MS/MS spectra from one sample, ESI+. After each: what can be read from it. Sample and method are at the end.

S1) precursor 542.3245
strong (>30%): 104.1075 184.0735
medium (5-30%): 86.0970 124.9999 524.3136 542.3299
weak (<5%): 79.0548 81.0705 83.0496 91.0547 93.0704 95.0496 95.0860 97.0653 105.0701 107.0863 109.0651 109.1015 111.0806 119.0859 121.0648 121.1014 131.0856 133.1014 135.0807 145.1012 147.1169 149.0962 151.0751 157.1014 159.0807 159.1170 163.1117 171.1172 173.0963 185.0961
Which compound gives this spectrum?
LPC 20:5, C28H48NO7P, [M+H]+; lysophosphatidylcholine by its class-specific fragments. Double-bond position and branching are not determined. It comes off at 9.8 min.

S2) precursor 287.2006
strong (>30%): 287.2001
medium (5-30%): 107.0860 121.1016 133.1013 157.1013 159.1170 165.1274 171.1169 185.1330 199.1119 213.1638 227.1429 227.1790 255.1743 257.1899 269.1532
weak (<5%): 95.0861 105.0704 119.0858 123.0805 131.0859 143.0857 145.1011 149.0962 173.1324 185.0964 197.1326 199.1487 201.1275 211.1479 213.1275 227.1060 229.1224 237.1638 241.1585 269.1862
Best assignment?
Composition C19H27O2+; not identified further. It comes off at 9.8 min.

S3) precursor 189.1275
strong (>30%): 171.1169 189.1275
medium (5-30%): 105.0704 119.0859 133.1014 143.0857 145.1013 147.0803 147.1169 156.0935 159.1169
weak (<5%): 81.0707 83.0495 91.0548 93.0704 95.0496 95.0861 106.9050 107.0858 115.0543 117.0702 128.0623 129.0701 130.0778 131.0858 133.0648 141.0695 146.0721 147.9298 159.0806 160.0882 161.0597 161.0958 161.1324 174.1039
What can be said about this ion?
Composition C13H17O+; not identified further. It comes off at 9.8 min.

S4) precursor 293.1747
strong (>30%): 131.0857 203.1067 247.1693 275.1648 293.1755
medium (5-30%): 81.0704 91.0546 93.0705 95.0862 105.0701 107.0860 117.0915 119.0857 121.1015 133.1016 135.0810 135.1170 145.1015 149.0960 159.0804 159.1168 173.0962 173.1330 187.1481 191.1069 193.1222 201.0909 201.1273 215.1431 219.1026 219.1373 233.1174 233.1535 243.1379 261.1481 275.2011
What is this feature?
Composition C17H25O4+; not identified further. It comes off at 9.8 min.

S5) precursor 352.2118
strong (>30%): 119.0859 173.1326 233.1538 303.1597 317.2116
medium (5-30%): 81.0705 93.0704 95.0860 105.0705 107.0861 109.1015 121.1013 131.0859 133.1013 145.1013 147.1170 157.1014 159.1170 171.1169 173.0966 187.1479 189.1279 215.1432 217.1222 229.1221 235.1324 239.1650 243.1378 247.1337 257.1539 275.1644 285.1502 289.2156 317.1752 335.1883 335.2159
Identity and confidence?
C19H30NO5+; most likely C19H26O5 as [M+NH4]+. No structure assigned. It comes off at 9.9 min.

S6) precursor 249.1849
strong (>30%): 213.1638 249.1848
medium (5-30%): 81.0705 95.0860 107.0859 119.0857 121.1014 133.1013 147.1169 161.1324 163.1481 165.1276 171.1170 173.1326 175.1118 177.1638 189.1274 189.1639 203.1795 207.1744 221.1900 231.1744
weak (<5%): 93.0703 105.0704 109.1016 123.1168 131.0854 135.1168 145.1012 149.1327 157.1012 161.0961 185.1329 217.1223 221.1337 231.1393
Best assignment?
Composition C16H25O2+; not identified further. It comes off at 9.9 min.

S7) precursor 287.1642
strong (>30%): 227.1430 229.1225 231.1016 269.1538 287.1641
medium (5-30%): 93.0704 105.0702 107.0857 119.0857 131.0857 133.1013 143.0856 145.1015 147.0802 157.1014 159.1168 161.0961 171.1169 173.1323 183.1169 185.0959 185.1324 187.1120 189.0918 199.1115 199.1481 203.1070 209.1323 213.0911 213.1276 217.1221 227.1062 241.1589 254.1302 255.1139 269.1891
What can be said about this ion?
Composition C18H23O3+; not identified further. It comes off at 9.9 min.

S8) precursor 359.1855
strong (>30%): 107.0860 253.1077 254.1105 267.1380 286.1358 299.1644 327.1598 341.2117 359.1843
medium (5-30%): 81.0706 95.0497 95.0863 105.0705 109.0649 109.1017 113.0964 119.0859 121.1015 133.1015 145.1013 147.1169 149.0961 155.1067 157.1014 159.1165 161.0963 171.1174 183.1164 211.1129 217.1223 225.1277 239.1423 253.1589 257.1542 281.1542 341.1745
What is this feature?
No confident match or formula. It comes off at 9.9 min.

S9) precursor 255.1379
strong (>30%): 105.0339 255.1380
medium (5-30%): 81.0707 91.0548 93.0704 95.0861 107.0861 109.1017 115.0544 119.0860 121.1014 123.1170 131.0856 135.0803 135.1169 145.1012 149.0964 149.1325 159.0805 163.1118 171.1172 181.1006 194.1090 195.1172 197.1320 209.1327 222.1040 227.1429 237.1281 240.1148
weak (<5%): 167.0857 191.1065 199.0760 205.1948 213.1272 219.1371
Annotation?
Composition C17H19O2+; not identified further. May be an in-source fragment. It comes off at 9.9 min.

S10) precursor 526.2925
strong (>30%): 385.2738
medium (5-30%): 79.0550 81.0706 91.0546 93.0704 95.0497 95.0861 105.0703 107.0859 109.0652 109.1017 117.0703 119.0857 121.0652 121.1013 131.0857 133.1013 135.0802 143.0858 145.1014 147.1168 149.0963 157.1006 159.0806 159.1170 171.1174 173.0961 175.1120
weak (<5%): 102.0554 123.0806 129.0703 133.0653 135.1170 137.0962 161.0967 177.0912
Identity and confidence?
Fragments are those of a lysophosphatidylethanolamine. Mass fits LPE 22:6, C27H44NO7P, as [M+H]+. The chain is known only by its carbons and double bonds. It comes off at 9.9 min.

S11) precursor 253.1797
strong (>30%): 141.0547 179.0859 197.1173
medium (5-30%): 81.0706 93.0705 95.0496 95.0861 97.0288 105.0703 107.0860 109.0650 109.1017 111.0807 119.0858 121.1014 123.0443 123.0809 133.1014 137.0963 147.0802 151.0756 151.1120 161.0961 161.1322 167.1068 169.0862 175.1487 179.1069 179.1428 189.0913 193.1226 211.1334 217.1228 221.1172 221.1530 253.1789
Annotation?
C15H25O3+; most likely C15H24O3 as [M+H]+. No structure assigned. It comes off at 9.9 min.

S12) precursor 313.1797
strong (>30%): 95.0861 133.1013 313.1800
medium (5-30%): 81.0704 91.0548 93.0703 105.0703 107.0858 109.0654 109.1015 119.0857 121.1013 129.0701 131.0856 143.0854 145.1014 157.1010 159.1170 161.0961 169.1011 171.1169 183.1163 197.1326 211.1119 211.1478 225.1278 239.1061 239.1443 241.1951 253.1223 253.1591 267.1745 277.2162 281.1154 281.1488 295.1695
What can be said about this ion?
Composition C20H25O3+; not identified further. It comes off at 9.9 min.

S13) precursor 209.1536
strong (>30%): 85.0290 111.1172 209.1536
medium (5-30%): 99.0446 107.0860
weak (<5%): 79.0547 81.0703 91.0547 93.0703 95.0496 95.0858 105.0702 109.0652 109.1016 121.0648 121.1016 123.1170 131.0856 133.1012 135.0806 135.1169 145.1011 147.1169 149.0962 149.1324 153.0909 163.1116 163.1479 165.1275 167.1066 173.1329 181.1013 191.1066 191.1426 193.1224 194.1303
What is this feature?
Composition C13H21O2+; not identified further. It comes off at 9.9 min.

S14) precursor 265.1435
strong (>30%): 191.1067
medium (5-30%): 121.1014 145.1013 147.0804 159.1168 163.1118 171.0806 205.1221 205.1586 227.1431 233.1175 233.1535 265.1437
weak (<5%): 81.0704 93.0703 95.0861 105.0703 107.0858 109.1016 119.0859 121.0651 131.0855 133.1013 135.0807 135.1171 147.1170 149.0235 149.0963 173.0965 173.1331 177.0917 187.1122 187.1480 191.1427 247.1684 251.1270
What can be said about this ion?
C15H21O4+; most likely C15H20O4 as [M+H]+. No structure assigned. It comes off at 9.9 min.

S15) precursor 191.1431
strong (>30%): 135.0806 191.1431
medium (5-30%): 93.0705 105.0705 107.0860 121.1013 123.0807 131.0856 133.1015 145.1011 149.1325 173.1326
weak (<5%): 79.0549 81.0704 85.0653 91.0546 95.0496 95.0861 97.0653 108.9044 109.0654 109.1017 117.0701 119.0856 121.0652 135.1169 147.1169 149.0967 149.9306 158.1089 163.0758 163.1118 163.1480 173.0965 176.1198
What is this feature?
Composition C13H19O+; not identified further. It comes off at 10.0 min.

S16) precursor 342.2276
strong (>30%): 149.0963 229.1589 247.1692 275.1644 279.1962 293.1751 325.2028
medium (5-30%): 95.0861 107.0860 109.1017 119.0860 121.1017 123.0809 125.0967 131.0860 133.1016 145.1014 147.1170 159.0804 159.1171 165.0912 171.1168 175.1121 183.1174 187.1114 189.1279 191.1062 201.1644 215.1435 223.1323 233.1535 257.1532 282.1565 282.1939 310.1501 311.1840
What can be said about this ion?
Composition C18H32NO5+; not identified further. It comes off at 10.0 min.

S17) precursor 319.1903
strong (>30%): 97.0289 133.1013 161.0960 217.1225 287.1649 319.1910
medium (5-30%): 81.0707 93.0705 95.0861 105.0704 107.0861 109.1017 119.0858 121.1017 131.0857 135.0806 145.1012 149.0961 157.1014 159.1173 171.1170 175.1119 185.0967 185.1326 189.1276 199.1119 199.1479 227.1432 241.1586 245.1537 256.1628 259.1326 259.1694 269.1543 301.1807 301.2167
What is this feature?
Composition C19H27O4+; not identified further. It comes off at 10.0 min.

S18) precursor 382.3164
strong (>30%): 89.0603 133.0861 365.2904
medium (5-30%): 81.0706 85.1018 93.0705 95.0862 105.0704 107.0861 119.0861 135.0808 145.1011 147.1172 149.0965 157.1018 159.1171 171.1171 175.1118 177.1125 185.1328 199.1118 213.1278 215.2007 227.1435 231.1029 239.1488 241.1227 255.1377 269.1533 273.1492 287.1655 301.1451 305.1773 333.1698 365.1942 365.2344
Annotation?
C19H44NO6+; most likely C19H40O6 as [M+NH4]+. No structure assigned. It comes off at 10.0 min.

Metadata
Source given for the study: environmental samples
MS platform: Q Exactive
Preparation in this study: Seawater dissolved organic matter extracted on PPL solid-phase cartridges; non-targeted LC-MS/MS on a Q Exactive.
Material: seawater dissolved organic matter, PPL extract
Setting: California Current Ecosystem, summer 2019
Extract: PPL solid-phase extraction
Title: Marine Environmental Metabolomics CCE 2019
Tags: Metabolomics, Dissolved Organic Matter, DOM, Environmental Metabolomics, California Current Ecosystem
